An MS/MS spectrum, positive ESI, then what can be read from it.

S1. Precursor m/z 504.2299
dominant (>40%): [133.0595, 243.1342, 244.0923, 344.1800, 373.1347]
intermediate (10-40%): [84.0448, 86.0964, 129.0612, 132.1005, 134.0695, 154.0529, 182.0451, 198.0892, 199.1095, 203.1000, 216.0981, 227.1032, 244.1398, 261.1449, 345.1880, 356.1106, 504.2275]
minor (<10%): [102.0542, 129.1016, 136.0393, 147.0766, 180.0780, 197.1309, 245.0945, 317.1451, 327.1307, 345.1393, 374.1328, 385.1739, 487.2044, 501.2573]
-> C20H34N5O10+; most likely C20H33N5O10 as [M+H]+. No structure assigned. Class: Polypeptides. Estimated probability 0.97. RT = 1.3 min.
Peak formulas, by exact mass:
84.0448: C4H6NO+
86.0964: C5H12N+
102.0542: C4H8NO2+
129.1016: C6H13N2O+
136.0393: C7H6NO2+
147.0766: C5H11N2O3+
154.0529: C10H6N2+•
199.1095: C12H13N3+•
216.0981: C8H14N3O4+
227.1032: C10H15N2O4+
243.1342: C11H19N2O4+
244.0923: C9H14N3O5+
261.1449: C11H21N2O5+
327.1307: C13H19N4O6+ (loss of C7H15NO4)
344.1800: C15H26N3O6+ (loss of C5H8N2O4)
345.1393: C13H21N4O7+ (loss of C7H13NO3)
345.1880: C12H29N2O9+ (loss of C8H5N3O)
373.1347: C14H21N4O8+ (loss of C6H13NO2)
487.2044: C20H31N4O10+ (loss of NH3)
504.2275: C20H34N5O10+ (precursor)

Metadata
Organism: Escherichia coli
Acquired on: maXis 4G
Preparation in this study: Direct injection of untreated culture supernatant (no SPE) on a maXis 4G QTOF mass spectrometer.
Method: direct injection, maXis 4G
Material: culture supernatant
Setting: American Gut bloom isolates
Extract: untreated, no SPE
Data set: AMG Bloom Attack untreated supernatant
Keywords: bloom, bacteria, cultures
